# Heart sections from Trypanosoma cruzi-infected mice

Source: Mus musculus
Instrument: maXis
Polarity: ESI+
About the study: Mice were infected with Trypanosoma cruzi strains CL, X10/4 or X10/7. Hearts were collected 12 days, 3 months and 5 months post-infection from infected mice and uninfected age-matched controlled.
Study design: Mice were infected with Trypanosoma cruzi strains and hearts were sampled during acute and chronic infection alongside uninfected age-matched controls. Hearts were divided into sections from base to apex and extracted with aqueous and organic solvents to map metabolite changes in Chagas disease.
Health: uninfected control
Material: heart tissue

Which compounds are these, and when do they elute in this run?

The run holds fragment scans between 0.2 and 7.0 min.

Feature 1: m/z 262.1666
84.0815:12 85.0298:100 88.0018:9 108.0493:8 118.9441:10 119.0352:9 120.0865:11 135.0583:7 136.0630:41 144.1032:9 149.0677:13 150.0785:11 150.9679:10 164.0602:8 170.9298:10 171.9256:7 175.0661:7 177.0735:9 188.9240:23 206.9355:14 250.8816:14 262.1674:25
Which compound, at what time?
acylcarnitine; CAR 5:0;O; C12H23NO5; [M+H]+. Retention 1.2 min.
Peak formulas, by exact mass: 84.0815: C5H10N+; 85.0298: C4H5O2+; 88.0018: C2H2NO3+; 119.0352: C4H7O4+; 144.1032: C7H14NO2+; 262.1674: C12H24NO5+ (precursor)

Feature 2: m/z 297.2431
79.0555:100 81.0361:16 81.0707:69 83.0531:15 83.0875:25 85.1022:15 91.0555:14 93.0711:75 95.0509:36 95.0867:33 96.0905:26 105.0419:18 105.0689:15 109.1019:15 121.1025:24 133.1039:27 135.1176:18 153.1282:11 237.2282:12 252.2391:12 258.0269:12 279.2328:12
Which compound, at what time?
Ion formula C18H33O3+; adduct and structure open. Confidence 1.00. Retention 3.5 min.
Peak formulas, by exact mass: 79.0555: C6H7+; 81.0707: C6H9+; 85.1022: C6H13+; 91.0555: C7H7+; 93.0711: C7H9+; 95.0867: C7H11+; 105.0689: C8H9+; 109.1019: C8H13+; 121.1025: C9H13+; 135.1176: C10H15+; 153.1282: C10H17O+; 279.2328: C18H31O2+ (loss of H2O)

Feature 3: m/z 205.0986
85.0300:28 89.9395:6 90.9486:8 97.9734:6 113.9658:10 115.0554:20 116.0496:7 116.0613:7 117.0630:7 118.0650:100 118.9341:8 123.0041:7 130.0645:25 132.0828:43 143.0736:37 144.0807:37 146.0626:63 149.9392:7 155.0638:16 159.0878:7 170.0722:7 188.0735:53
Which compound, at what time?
Ion C11H13N2O2+, likely [M+H]+ of C11H12N2O2; structure open. Likely class: Indoles and derivatives. Confidence 0.90. Retention 1.7 min.
Structure candidates for C11H12N2O2 [M+H]+, most likely first: Tryptophan, NC(Cc1c[nH]c2ccccc12)C(=O)O 0.36; not listed 0.64
Peak formulas, by exact mass: 85.0300: C4H5O2+; 115.0554: C9H7+ (loss of C2H6N2O2); 116.0496: C8H6N+ (loss of C3H7NO2); 118.0650: C8H8N+ (loss of C3H5NO2); 130.0645: C9H8N+ (loss of C2H5NO2); 144.0807: C10H10N+ (loss of CH3NO2)

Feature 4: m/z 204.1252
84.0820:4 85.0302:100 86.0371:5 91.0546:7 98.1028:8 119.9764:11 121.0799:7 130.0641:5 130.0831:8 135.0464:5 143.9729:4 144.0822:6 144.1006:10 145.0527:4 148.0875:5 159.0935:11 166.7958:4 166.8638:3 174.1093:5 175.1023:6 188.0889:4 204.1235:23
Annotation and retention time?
Ion formula C9H18NO4+; adduct and structure open. Confidence 0.92. Retention 5.8 min.
Peak formulas, by exact mass: 84.0820: C5H10N+; 85.0302: C4H5O2+; 91.0546: C7H7+; 144.1006: C7H14NO2+ (loss of C2H4O2); 204.1235: C9H18NO4+ (precursor)

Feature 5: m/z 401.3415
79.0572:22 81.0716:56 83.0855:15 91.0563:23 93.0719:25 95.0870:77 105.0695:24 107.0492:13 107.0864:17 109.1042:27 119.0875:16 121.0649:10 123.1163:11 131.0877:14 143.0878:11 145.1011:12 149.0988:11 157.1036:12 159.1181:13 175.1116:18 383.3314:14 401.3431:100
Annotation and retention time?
Ion formula C27H45O2+; adduct and structure open. Likely class: Steroids and steroid derivatives. Confidence 0.99. Retention 3.8 min.
Structure candidates for C27H44O2 [M+H]+, most likely first: alfacalcidol, C=C1C(=CC=C2CCCC3(C)C2CCC3C(C)CCCC(C)C)CC(O)CC1O 0.34; 3beta-hydroxy-5-cholesten-26-al, CC(C=O)CCCC(C)C1CCC2C3CC=C4CC(O)CCC4(C)C3CCC12C 0.08; cholesta-5,7-dien-3beta,25-diol, CC(CCCC(C)(C)O)C1CCC2C3=CC=C4CC(O)CCC4(C)C3CCC21C 0.06; 7-Oxocholesterol, CC(C)CCCC(C)C1CCC2C3C(=O)C=C4CC(O)CCC4(C)C3CCC12C 0.05; not listed 0.47
Peak formulas, by exact mass: 81.0716: C6H9+; 83.0855: C6H11+; 95.0870: C7H11+; 105.0695: C8H9+; 107.0492: C7H7O+; 107.0864: C8H11+; 121.0649: C8H9O+; 123.1163: C9H15+; 145.1011: C11H13+; 159.1181: C12H15+; 175.1116: C12H15O+; 383.3314: C27H43O+ (loss of H2O); 401.3431: C27H45O2+ (precursor)

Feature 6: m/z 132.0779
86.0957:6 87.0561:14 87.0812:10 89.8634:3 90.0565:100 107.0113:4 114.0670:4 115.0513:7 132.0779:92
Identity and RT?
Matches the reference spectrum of Creatine. Formula C4H9N3O2, ion [M+H]+, structure CN(CC(=O)O)C(=N)N. Class: Organic acids and derivatives > Carboxylic acids and derivatives. Retention 5.8 min.
Peak formulas, by exact mass: 87.0561: C3H7N2O+ (loss of CH3NO); 90.0565: C3H8NO2+ (loss of CH2N2); 114.0670: C4H8N3O+ (loss of H2O); 115.0513: C4H7N2O2+ (loss of NH3); 132.0779: C4H10N3O2+ (precursor)

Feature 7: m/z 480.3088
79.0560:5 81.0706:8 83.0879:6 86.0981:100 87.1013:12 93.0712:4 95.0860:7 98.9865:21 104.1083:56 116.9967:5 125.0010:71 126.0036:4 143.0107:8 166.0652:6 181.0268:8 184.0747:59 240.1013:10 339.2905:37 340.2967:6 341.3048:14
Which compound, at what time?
Ion formula C23H47NO7P+; adduct and structure open. Likely class: Glycerophospholipids. Confidence 1.00. Retention 3.4 min.
Peak formulas, by exact mass: 81.0706: C6H9+; 86.0981: C5H12N+; 93.0712: C7H9+; 95.0860: C7H11+; 104.1083: C5H14NO+; 125.0010: C2H6O4P+; 143.0107: C2H8O5P+; 166.0652: C12H8N+; 339.2905: C21H39O3+; 341.3048: C21H41O3+

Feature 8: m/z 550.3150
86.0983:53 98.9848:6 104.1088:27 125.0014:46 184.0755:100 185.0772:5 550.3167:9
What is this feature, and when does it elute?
Ion formula C26H49NO9P+; adduct and structure open. Likely class: Glycerophospholipids. Confidence 0.93. Retention 3.0 min.
Peak formulas, by exact mass: 98.9848: H4O4P+; 125.0014: C2H6O4P+; 184.0755: C12H10NO+; 550.3167: C26H49NO9P+ (precursor)

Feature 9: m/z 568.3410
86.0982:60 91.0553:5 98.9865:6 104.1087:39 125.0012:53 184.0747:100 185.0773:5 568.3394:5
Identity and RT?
C30H50NO7P, seen as [M+H]+: LPC 22:6. (lysophosphatidylcholine). Retention 3.4 min.
Peak formulas, by exact mass: 86.0982: C5H12N+; 104.1087: C5H14NO+; 125.0012: C2H6O4P+; 568.3394: C30H51NO7P+ (precursor)

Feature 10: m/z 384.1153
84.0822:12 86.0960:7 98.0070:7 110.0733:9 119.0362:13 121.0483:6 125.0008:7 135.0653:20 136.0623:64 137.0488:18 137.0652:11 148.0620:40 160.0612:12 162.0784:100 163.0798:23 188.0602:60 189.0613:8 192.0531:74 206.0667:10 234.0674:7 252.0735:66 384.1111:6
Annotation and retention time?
C14H17N5O8, [M+H]+: S-N6-succinyladenosine or an isomer (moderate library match). O=C(O)CC(Nc1ncnc2c1ncn2C1OC(CO)C(O)C1O)C(=O)O. Class: Purine nucleosides. Retention 2.6 min.
Peak formulas, by exact mass: 119.0362: C5H3N4+; 136.0623: C5H6N5+; 162.0784: C7H8N5+; 252.0735: C9H10N5O4+; 384.1111: C14H18N5O8+ (precursor)

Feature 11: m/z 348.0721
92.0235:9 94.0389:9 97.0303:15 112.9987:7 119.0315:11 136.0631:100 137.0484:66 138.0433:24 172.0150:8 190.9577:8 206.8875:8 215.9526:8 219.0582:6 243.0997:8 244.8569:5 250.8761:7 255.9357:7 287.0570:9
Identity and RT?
[M+H]+ of C10H14N5O7P. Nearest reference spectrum adenosine 5'-monophosphate, Nc1ncnc2c1ncn2C1OC(COP(=O)(O)O)C(O)C1O; the fit is partial, so an isomer is as likely. Compound class: Purine nucleotides. Retention 1.6 min.
Peak formulas, by exact mass: 92.0235: C4H2N3+; 94.0389: C4H4N3+

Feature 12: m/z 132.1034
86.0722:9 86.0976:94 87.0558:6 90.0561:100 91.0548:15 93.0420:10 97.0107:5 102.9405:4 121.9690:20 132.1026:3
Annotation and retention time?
Ion C6H14NO2+, likely [M+H]+ of C6H13NO2; structure open. Likely class: Carboxylic acids and derivatives. Confidence 0.95. Retention 4.2 min.
Peak formulas, by exact mass: 86.0976: C5H12N+ (loss of CH2O2); 90.0561: C3H8NO2+ (loss of C3H6); 132.1026: C6H14NO2+ (precursor)

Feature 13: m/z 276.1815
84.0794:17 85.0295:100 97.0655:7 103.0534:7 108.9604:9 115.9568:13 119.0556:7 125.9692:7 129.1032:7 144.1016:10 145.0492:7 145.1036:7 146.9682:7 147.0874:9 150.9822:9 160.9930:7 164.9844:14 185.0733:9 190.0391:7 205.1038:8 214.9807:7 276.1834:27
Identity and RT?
acylcarnitine; CAR 6:0;O; C13H25NO5; [M+H]+. Only the carbons, unsaturation and extra oxygens of the chain are known. Retention 2.5 min.
Peak formulas, by exact mass: 84.0794: C5H10N+; 85.0295: C4H5O2+; 97.0655: C6H9O+; 103.0534: C8H7+; 144.1016: C7H14NO2+; 145.0492: C6H9O4+; 276.1834: C13H26NO5+ (precursor)

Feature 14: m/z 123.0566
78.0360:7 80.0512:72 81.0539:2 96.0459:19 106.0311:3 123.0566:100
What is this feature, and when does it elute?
C6H6N2O, seen as [M+H]+; assigned to Nicotinamide, NC(=O)c1cccnc1. Likely class: Pyridines and derivatives. Confidence 0.91. Retention 3.6 min.
Structure candidates for C6H6N2O [M+H]+, most likely first: Nicotinamide, NC(=O)c1cccnc1 0.91; not listed 0.09
Peak formulas, by exact mass: 80.0512: C5H6N+ (loss of HNCO); 96.0459: C5H6NO+ (loss of HCN); 123.0566: C6H7N2O+ (precursor)

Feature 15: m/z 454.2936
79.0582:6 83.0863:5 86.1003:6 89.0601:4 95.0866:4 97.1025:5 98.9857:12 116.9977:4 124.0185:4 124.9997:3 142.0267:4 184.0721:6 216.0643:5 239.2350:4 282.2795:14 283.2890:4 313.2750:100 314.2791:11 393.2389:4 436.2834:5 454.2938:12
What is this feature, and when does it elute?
Ion formula C21H45NO7P+; adduct and structure open. Likely class: Glycerophospholipids. Confidence 1.00. Retention 3.3 min.
Peak formulas, by exact mass: 83.0863: C6H11+; 97.1025: C7H13+; 98.9857: H4O4P+; 142.0267: C2H9NO4P+; 184.0721: C5H15NO4P+; 282.2795: C18H36NO+; 313.2750: C19H37O3+; 393.2389: C19H38O6P+ (loss of C2H7NO); 436.2834: C21H43NO6P+ (loss of H2O); 454.2938: C21H45NO7P+ (precursor)

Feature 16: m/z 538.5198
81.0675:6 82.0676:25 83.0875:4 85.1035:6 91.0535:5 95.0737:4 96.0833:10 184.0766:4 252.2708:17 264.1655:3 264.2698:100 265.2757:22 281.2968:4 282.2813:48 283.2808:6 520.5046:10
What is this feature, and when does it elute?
Level 3: Cer 18:1;O2/16:0 | C34H67NO3 | [M+H]+. Retention 4.3 min.
Peak formulas, by exact mass: 91.0535: C7H7+; 252.2708: C17H34N+; 264.2698: C18H34N+; 282.2813: C18H36NO+; 520.5046: C34H66NO2+ (loss of H2O)
